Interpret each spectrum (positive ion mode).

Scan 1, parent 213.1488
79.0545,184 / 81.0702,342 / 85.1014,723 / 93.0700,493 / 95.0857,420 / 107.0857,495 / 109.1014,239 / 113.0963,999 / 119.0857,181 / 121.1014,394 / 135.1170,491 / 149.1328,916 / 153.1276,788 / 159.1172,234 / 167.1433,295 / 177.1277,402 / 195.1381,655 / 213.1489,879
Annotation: The ion is C12H21O3+. Retention time: 442 s.
Fragment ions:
- 213.1489 = C12H21O3+ precursor
- 195.1381 = C12H19O2+
- 177.1277 = C12H17O+
- 167.1433 = C11H19O+
- 159.1172 = C12H15+
- 153.1276 = C10H17O+
- 149.1328 = C11H17+
- 135.1170 = C10H15+
- 121.1014 = C9H13+
- 119.0857 = C9H11+
- 113.0963 = C7H13O+
- 109.1014 = C8H13+
- 107.0857 = C8H11+
- 95.0857 = C7H11+
- 93.0700 = C7H9+
- 85.1014 = C6H13+
- 81.0702 = C6H9+
- 79.0545 = C6H7+

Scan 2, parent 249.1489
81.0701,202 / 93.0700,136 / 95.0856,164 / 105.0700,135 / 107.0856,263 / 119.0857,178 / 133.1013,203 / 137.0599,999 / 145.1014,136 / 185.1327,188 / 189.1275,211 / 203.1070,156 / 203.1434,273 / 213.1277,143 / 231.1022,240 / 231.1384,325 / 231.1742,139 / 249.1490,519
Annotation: The ion is C15H21O3+. Retention time: 444 s.
Fragment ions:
- 249.1490 = C15H21O3+ precursor
- 231.1384 = C15H19O2+
- 213.1277 = C15H17O+
- 203.1434 = C14H19O+
- 203.1070 = C13H15O2+
- 189.1275 = C13H17O+
- 185.1327 = C14H17+
- 145.1014 = C11H13+
- 137.0599 = C8H9O2+
- 119.0857 = C9H11+
- 107.0856 = C8H11+
- 105.0700 = C8H9+
- 95.0856 = C7H11+
- 93.0700 = C7H9+
- 81.0701 = C6H9+

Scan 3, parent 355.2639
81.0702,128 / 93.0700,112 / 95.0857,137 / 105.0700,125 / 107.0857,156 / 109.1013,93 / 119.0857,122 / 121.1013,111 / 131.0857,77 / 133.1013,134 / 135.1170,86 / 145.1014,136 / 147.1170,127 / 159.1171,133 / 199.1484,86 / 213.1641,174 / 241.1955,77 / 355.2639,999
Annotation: The ion is C24H35O2+. Class: Steroids and steroid derivatives. Retention time: 438 s.
Fragment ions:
- 355.2639 = C24H35O2+ precursor
- 241.1955 = C18H25+
- 213.1641 = C16H21+
- 199.1484 = C15H19+
- 159.1171 = C12H15+
- 147.1170 = C11H15+
- 145.1014 = C11H13+
- 135.1170 = C10H15+
- 131.0857 = C10H11+
- 121.1013 = C9H13+
- 119.0857 = C9H11+
- 109.1013 = C8H13+
- 107.0857 = C8H11+
- 105.0700 = C8H9+
- 95.0857 = C7H11+
- 93.0700 = C7H9+
- 81.0702 = C6H9+

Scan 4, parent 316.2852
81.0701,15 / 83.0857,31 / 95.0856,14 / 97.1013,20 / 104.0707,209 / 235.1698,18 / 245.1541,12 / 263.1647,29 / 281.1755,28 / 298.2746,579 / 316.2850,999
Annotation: Likely formula C18H37NO3 ([M+H]+, ion C18H38NO3+). Retention time: 436 s.
Fragment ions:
- 316.2850 = C18H38NO3+ precursor
- 298.2746 = C18H36NO2+
- 104.0707 = C4H10NO2+
- 83.0857 = C6H11+

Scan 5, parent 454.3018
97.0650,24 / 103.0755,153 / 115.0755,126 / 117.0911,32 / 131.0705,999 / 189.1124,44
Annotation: Tentative composition C21H44NO9+. Retention time: 444 s.
Fragment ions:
- 189.1124 = C9H17O4+
- 131.0705 = C6H11O3+
- 115.0755 = C6H11O2+
- 103.0755 = C5H11O2+

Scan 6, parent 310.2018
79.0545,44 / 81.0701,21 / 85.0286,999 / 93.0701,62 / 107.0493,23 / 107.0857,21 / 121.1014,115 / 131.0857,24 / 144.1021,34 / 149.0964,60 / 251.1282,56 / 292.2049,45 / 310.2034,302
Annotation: acylcarnitine; CAR 10:3; C17H27NO4; [M+H]+. Retention time: 423 s.
Fragment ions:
- 310.2034 = C17H28NO4+ precursor
- 251.1282 = C14H19O4+
- 149.0964 = C10H13O+
- 121.1014 = C9H13+
- 93.0701 = C7H9+
- 85.0286 = C4H5O2+
- 79.0545 = C6H7+

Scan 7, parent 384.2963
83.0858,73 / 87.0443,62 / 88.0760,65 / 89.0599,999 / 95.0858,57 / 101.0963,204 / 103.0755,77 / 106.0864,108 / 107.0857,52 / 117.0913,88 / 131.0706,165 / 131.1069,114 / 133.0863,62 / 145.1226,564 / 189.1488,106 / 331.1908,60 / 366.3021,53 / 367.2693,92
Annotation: Likely formula C18H38O7 ([M+NH4]+, ion C18H42NO7+). Class: Organooxygen compounds. Retention time: 434 s.
Fragment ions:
- 367.2693 = C18H39O7+
- 189.1488 = C10H21O3+
- 145.1226 = C8H17O2+
- 131.1069 = C7H15O2+
- 131.0706 = C6H11O3+
- 117.0913 = C6H13O2+
- 107.0857 = C8H11+
- 103.0755 = C5H11O2+
- 101.0963 = C6H13O+
- 95.0858 = C7H11+
- 89.0599 = C4H9O2+
- 87.0443 = C4H7O2+
- 83.0858 = C6H11+

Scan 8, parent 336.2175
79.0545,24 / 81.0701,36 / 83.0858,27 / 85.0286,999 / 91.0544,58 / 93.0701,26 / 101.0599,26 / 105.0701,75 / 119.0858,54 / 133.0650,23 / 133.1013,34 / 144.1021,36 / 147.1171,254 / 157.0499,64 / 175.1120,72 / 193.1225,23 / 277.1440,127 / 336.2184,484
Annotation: The ion is C19H30NO4+. Class: Fatty Acyls. Retention time: 438 s.
Fragment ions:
- 336.2184 = C19H30NO4+ precursor
- 277.1440 = C16H21O4+
- 175.1120 = C12H15O+
- 157.0499 = C7H9O4+
- 147.1171 = C11H15+
- 119.0858 = C9H11+
- 105.0701 = C8H9+
- 91.0544 = C7H7+
- 85.0286 = C4H5O2+

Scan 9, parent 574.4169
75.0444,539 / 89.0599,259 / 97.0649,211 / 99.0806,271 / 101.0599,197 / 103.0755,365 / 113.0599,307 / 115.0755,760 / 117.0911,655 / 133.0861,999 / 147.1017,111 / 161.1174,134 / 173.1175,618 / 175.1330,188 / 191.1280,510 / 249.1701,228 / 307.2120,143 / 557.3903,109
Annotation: Likely formula C27H56O11 ([M+NH4]+, ion C27H60NO11+). Retention time: 423 s.
Fragment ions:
- 557.3903 = C27H57O11+
- 307.2120 = C15H31O6+
- 249.1701 = C12H25O5+
- 191.1280 = C9H19O4+
- 175.1330 = C9H19O3+
- 173.1175 = C9H17O3+
- 161.1174 = C8H17O3+
- 147.1017 = C7H15O3+
- 117.0911 = C6H13O2+
- 115.0755 = C6H11O2+
- 113.0599 = C6H9O2+
- 103.0755 = C5H11O2+
- 101.0599 = C5H9O2+
- 99.0806 = C6H11O+
- 97.0649 = C6H9O+
- 89.0599 = C4H9O2+
- 75.0444 = C3H7O2+

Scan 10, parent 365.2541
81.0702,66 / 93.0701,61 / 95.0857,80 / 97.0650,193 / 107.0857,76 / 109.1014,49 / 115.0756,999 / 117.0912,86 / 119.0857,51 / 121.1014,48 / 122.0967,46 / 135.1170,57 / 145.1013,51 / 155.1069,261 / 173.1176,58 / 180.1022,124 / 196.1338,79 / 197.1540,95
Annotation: The ion is C18H37O7+. This ion alone may not settle the call. Retention time: 440 s.
Fragment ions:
- 197.1540 = C12H21O2+
- 173.1176 = C9H17O3+
- 155.1069 = C9H15O2+
- 145.1013 = C11H13+
- 135.1170 = C10H15+
- 121.1014 = C9H13+
- 119.0857 = C9H11+
- 117.0912 = C6H13O2+
- 115.0756 = C6H11O2+
- 109.1014 = C8H13+
- 107.0857 = C8H11+
- 97.0650 = C6H9O+
- 95.0857 = C7H11+
- 93.0701 = C7H9+
- 81.0702 = C6H9+

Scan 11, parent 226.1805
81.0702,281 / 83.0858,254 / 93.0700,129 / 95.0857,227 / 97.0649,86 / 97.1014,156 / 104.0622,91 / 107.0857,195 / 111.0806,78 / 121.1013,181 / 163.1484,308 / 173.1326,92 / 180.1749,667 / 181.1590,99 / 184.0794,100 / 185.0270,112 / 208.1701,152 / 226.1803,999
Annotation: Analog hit: Brassylic acid | O=C(O)CCCCCCCCCCCC(=O)O | [M+H-H2O]+ | delta -0.9840 | +HN -O. Ion formula C13H24NO2+. Treat the relationship as a lead only. Retention time: 444 s.
Fragment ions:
- 226.1803 = C13H24NO2+ precursor
- 208.1701 = C13H22NO+
- 181.1590 = C12H21O+
- 180.1749 = C12H22N+
- 173.1326 = C13H17+
- 163.1484 = C12H19+
- 121.1013 = C9H13+
- 111.0806 = C7H11O+
- 107.0857 = C8H11+
- 97.1014 = C7H13+
- 97.0649 = C6H9O+
- 95.0857 = C7H11+
- 93.0700 = C7H9+
- 83.0858 = C6H11+
- 81.0702 = C6H9+

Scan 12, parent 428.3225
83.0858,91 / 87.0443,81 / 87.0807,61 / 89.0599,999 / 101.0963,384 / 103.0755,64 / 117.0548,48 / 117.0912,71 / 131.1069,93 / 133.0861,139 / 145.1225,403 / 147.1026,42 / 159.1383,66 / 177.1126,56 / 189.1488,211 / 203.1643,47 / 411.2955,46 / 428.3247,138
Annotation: Likely formula C20H42O8 ([M+NH4]+, ion C20H46NO8+). Class: Organooxygen compounds. Retention time: 442 s.
Fragment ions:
- 428.3247 = C20H46NO8+ precursor
- 411.2955 = C20H43O8+
- 203.1643 = C11H23O3+
- 189.1488 = C10H21O3+
- 177.1126 = C8H17O4+
- 159.1383 = C9H19O2+
- 147.1026 = C7H15O3+
- 145.1225 = C8H17O2+
- 131.1069 = C7H15O2+
- 117.0912 = C6H13O2+
- 117.0548 = C5H9O3+
- 103.0755 = C5H11O2+
- 101.0963 = C6H13O+
- 89.0599 = C4H9O2+
- 87.0807 = C5H11O+
- 87.0443 = C4H7O2+
- 83.0858 = C6H11+

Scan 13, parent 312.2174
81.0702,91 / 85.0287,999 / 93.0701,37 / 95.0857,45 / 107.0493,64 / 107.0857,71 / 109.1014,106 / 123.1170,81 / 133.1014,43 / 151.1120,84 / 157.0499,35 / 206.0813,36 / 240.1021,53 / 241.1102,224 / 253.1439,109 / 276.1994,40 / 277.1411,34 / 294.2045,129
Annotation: Level 3: CAR 10:2 | C17H29NO4 | [M+H]+. Retention time: 422 s.
Fragment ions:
- 253.1439 = C14H21O4+
- 151.1120 = C10H15O+
- 123.1170 = C9H15+
- 109.1014 = C8H13+
- 107.0857 = C8H11+
- 107.0493 = C7H7O+
- 95.0857 = C7H11+
- 85.0287 = C4H5O2+
- 81.0702 = C6H9+

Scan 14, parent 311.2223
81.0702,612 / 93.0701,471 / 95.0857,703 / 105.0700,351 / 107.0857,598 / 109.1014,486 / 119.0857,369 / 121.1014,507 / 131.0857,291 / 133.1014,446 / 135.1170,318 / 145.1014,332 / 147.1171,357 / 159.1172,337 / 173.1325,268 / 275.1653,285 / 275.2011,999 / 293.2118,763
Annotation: The ion is C18H31O4+. Retention time: 435 s.
Fragment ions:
- 293.2118 = C18H29O3+
- 275.2011 = C18H27O2+
- 159.1172 = C12H15+
- 147.1171 = C11H15+
- 145.1014 = C11H13+
- 135.1170 = C10H15+
- 131.0857 = C10H11+
- 121.1014 = C9H13+
- 119.0857 = C9H11+
- 109.1014 = C8H13+
- 107.0857 = C8H11+
- 105.0700 = C8H9+
- 95.0857 = C7H11+
- 93.0701 = C7H9+
- 81.0702 = C6H9+

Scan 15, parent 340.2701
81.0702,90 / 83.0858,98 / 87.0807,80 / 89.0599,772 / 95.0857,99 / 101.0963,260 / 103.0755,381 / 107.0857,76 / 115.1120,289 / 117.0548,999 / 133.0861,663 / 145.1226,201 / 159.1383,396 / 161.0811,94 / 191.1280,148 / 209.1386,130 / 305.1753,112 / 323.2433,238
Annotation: Likely formula C16H34O6 ([M+NH4]+, ion C16H38NO6+). Class: Organooxygen compounds. Retention time: 436 s.
Fragment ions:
- 323.2433 = C16H35O6+
- 209.1386 = C9H21O5+
- 161.0811 = C7H13O4+
- 159.1383 = C9H19O2+
- 145.1226 = C8H17O2+
- 117.0548 = C5H9O3+
- 115.1120 = C7H15O+
- 107.0857 = C8H11+
- 103.0755 = C5H11O2+
- 101.0963 = C6H13O+
- 95.0857 = C7H11+
- 89.0599 = C4H9O2+
- 87.0807 = C5H11O+
- 83.0858 = C6H11+
- 81.0702 = C6H9+

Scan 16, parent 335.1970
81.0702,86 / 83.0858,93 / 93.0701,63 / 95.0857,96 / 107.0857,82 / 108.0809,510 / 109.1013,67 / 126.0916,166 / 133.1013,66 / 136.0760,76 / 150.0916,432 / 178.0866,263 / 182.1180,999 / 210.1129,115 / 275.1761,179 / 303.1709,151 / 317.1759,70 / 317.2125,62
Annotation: The ion is C18H27N2O4+. Retention time: 431 s.
Fragment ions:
- 303.1709 = C17H23N2O3+
- 275.1761 = C16H23N2O2+
- 210.1129 = C11H16NO3+
- 182.1180 = C10H16NO2+
- 178.0866 = C10H12NO2+
- 150.0916 = C9H12NO+
- 136.0760 = C8H10NO+
- 126.0916 = C7H12NO+
- 109.1013 = C8H13+
- 108.0809 = C7H10N+
- 107.0857 = C8H11+
- 95.0857 = C7H11+
- 93.0701 = C7H9+
- 83.0858 = C6H11+
- 81.0702 = C6H9+

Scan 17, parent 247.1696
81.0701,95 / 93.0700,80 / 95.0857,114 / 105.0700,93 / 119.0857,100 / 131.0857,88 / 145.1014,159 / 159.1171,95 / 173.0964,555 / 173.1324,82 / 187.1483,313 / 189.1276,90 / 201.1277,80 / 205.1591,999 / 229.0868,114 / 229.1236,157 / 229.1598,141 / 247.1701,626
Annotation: The ion is C16H23O2+. Retention time: 426 s.
Fragment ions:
- 247.1701 = C16H23O2+ precursor
- 229.1598 = C16H21O+
- 205.1591 = C14H21O+
- 201.1277 = C14H17O+
- 189.1276 = C13H17O+
- 187.1483 = C14H19+
- 173.1324 = C13H17+
- 173.0964 = C12H13O+
- 159.1171 = C12H15+
- 145.1014 = C11H13+
- 131.0857 = C10H11+
- 119.0857 = C9H11+
- 105.0700 = C8H9+
- 95.0857 = C7H11+
- 93.0700 = C7H9+
- 81.0701 = C6H9+

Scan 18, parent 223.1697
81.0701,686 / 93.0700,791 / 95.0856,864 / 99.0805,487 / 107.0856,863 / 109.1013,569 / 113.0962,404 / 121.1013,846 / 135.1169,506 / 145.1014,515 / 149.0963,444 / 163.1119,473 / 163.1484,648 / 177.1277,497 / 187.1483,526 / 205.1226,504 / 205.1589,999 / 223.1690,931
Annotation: Likely formula C14H22O2 ([M+H]+, ion C14H23O2+). Retention time: 443 s.
Fragment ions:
- 223.1690 = C14H23O2+ precursor
- 205.1589 = C14H21O+
- 187.1483 = C14H19+
- 177.1277 = C12H17O+
- 163.1484 = C12H19+
- 163.1119 = C11H15O+
- 149.0963 = C10H13O+
- 145.1014 = C11H13+
- 135.1169 = C10H15+
- 121.1013 = C9H13+
- 113.0962 = C7H13O+
- 109.1013 = C8H13+
- 107.0856 = C8H11+
- 99.0805 = C6H11O+
- 95.0856 = C7H11+
- 93.0700 = C7H9+
- 81.0701 = C6H9+

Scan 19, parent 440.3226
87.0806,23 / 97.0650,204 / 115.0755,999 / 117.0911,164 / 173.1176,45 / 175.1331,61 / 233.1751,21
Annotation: Likely formula C21H42O8 ([M+NH4]+, ion C21H46NO8+). Class: Organooxygen compounds. Retention time: 439 s.
Fragment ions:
- 175.1331 = C9H19O3+
- 173.1176 = C9H17O3+
- 117.0911 = C6H13O2+
- 115.0755 = C6H11O2+
- 97.0650 = C6H9O+
Structure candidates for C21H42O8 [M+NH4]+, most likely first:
- CC(O)COC(C)COC(C)COC(C)COC(C)COC(C)COCC1CO1 (in silico): 0.13
- something else: 0.87

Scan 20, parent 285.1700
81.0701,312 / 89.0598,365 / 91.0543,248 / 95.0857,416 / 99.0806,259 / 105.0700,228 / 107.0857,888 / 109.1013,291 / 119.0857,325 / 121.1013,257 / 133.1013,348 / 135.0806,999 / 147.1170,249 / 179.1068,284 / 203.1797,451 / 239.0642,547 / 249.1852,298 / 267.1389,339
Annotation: Likely formula C15H24O5 ([M+H]+, ion C15H25O5+). Retention time: 424 s.
Fragment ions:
- 179.1068 = C11H15O2+
- 147.1170 = C11H15+
- 135.0806 = C9H11O+
- 121.1013 = C9H13+
- 119.0857 = C9H11+
- 109.1013 = C8H13+
- 107.0857 = C8H11+
- 105.0700 = C8H9+
- 99.0806 = C6H11O+
- 95.0857 = C7H11+
- 91.0543 = C7H7+
- 89.0598 = C4H9O2+
- 81.0701 = C6H9+
Structure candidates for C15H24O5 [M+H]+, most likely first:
- Dihydroartemisinin, CC1CCC2C(C)C(O)OC3OC4(C)CCC1C32OO4: 0.14
- something else: 0.86

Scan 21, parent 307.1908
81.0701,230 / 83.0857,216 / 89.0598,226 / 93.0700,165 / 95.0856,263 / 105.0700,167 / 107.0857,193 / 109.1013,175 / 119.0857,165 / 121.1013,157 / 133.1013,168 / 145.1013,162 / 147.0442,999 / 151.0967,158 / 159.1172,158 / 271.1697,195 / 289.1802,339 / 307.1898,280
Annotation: The ion is C18H27O4+. Retention time: 443 s.
Fragment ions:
- 307.1898 = C18H27O4+ precursor
- 289.1802 = C18H25O3+
- 271.1697 = C18H23O2+
- 159.1172 = C12H15+
- 151.0967 = C6H15O4+
- 147.0442 = C9H7O2+
- 145.1013 = C11H13+
- 121.1013 = C9H13+
- 119.0857 = C9H11+
- 109.1013 = C8H13+
- 107.0857 = C8H11+
- 105.0700 = C8H9+
- 95.0856 = C7H11+
- 93.0700 = C7H9+
- 83.0857 = C6H11+
- 81.0701 = C6H9+

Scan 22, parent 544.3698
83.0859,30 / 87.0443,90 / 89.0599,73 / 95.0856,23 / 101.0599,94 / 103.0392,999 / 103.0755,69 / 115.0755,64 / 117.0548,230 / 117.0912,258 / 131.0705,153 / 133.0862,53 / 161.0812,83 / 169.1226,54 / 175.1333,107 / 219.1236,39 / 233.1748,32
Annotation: Likely formula C25H50O11 ([M+NH4]+, ion C25H54NO11+). Class: Carboxylic acids and derivatives. Retention time: 442 s.
Fragment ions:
- 175.1333 = C9H19O3+
- 169.1226 = C10H17O2+
- 161.0812 = C7H13O4+
- 131.0705 = C6H11O3+
- 117.0912 = C6H13O2+
- 117.0548 = C5H9O3+
- 115.0755 = C6H11O2+
- 103.0755 = C5H11O2+
- 103.0392 = C4H7O3+
- 101.0599 = C5H9O2+
- 89.0599 = C4H9O2+
- 87.0443 = C4H7O2+

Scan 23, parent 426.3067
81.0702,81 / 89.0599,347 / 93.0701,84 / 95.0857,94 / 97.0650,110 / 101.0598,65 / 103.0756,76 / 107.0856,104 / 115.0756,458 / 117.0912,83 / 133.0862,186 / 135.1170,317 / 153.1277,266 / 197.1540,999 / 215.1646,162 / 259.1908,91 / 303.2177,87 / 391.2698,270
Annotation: Likely formula C20H40O8 ([M+NH4]+, ion C20H44NO8+). Retention time: 445 s.
Fragment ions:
- 391.2698 = C20H39O7+
- 215.1646 = C12H23O3+
- 197.1540 = C12H21O2+
- 153.1277 = C10H17O+
- 135.1170 = C10H15+
- 117.0912 = C6H13O2+
- 115.0756 = C6H11O2+
- 107.0856 = C8H11+
- 103.0756 = C5H11O2+
- 101.0598 = C5H9O2+
- 97.0650 = C6H9O+
- 95.0857 = C7H11+
- 93.0701 = C7H9+
- 89.0599 = C4H9O2+
- 81.0702 = C6H9+
Structure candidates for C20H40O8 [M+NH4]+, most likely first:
- O=C(CCCCCCCCCO)OCCOCCOCCOCCOCCO (in silico): 0.11
- something else: 0.89

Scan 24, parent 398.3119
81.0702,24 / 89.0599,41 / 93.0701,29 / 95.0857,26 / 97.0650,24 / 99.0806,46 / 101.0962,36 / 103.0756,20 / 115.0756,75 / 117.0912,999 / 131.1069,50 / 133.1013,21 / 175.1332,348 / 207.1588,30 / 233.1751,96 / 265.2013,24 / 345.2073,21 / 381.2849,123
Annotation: Likely formula C19H40O7 ([M+NH4]+, ion C19H44NO7+). Class: Organooxygen compounds. Retention time: 442 s.
Fragment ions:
- 381.2849 = C19H41O7+
- 175.1332 = C9H19O3+
- 131.1069 = C7H15O2+
- 117.0912 = C6H13O2+
- 115.0756 = C6H11O2+
- 99.0806 = C6H11O+
- 89.0599 = C4H9O2+
Structure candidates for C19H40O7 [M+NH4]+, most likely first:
- COCC(C)OCC(C)OCC(C)OCC(C)OCC(C)OCC(C)O: 0.07
- COCCCOCCCOCCCOCCCOCCCOCCCO: 0.07
- COC(C)COC(C)COC(C)COC(C)COC(C)COC(C)CO: 0.04
- something else: 0.82

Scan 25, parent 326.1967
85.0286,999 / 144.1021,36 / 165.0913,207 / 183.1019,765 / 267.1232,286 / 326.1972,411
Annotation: CAR 10:3;O, C17H27NO5, [M+H]+; acylcarnitine by its class-specific fragments. Retention time: 433 s.
Fragment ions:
- 326.1972 = C17H28NO5+ precursor
- 267.1232 = C14H19O5+
- 183.1019 = C10H15O3+
- 165.0913 = C10H13O2+
- 85.0286 = C4H5O2+

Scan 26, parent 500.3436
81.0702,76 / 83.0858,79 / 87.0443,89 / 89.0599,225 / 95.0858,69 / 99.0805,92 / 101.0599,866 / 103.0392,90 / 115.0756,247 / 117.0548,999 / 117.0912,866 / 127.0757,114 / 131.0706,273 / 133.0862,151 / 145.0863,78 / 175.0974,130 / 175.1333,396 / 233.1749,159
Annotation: Likely formula C23H46O10 ([M+NH4]+, ion C23H50NO10+). Retention time: 446 s.
Fragment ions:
- 233.1749 = C12H25O4+
- 175.1333 = C9H19O3+
- 175.0974 = C8H15O4+
- 145.0863 = C7H13O3+
- 131.0706 = C6H11O3+
- 127.0757 = C7H11O2+
- 117.0912 = C6H13O2+
- 117.0548 = C5H9O3+
- 115.0756 = C6H11O2+
- 103.0392 = C4H7O3+
- 101.0599 = C5H9O2+
- 99.0805 = C6H11O+
- 95.0858 = C7H11+
- 89.0599 = C4H9O2+
- 87.0443 = C4H7O2+
- 83.0858 = C6H11+
- 81.0702 = C6H9+
Structure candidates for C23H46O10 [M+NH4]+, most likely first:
- CC(O)COC(C)COC(C)COC(C)COC(C)COC(C)COC(C)COCC(=O)O (in silico): 0.07
- CC(CO)OCC(C)OCC(C)OCC(C)OCC(C)OCC(C)OCC(C)OCC(=O)O (in silico): 0.04
- something else: 0.89

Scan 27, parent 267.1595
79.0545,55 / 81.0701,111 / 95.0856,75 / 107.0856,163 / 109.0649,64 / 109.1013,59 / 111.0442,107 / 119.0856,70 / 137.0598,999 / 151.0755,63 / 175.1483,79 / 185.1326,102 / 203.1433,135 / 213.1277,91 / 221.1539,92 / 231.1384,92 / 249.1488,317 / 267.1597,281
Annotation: The ion is C15H23O4+. Retention time: 444 s.
Fragment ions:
- 267.1597 = C15H23O4+ precursor
- 249.1488 = C15H21O3+
- 231.1384 = C15H19O2+
- 221.1539 = C14H21O2+
- 213.1277 = C15H17O+
- 203.1433 = C14H19O+
- 185.1326 = C14H17+
- 175.1483 = C13H19+
- 151.0755 = C9H11O2+
- 137.0598 = C8H9O2+
- 119.0856 = C9H11+
- 111.0442 = C6H7O2+
- 109.1013 = C8H13+
- 109.0649 = C7H9O+
- 107.0856 = C8H11+
- 95.0856 = C7H11+
- 81.0701 = C6H9+
- 79.0545 = C6H7+

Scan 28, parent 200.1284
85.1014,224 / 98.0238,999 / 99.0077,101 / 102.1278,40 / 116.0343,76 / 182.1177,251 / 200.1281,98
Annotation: The ion is C10H18NO3+. Class: Fatty Acyls. Retention time: 443 s.
Fragment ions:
- 200.1281 = C10H18NO3+ precursor
- 182.1177 = C10H16NO2+
- 116.0343 = C4H6NO3+
- 99.0077 = C4H3O3+
- 98.0238 = C4H4NO2+
- 85.1014 = C6H13+

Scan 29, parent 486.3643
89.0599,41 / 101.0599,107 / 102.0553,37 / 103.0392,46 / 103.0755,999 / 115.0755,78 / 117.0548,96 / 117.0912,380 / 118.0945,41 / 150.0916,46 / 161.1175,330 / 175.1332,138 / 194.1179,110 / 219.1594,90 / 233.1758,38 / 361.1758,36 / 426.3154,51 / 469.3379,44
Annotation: Likely formula C23H48O9 ([M+NH4]+, ion C23H52NO9+). Retention time: 431 s.
Fragment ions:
- 469.3379 = C23H49O9+
- 219.1594 = C11H23O4+
- 194.1179 = C11H16NO2+
- 175.1332 = C9H19O3+
- 161.1175 = C8H17O3+
- 150.0916 = C9H12NO+
- 117.0912 = C6H13O2+
- 117.0548 = C5H9O3+
- 115.0755 = C6H11O2+
- 103.0755 = C5H11O2+
- 103.0392 = C4H7O3+
- 101.0599 = C5H9O2+
- 89.0599 = C4H9O2+

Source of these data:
Source given for the study: environmental samples
Acquired on: Q Exactive
Study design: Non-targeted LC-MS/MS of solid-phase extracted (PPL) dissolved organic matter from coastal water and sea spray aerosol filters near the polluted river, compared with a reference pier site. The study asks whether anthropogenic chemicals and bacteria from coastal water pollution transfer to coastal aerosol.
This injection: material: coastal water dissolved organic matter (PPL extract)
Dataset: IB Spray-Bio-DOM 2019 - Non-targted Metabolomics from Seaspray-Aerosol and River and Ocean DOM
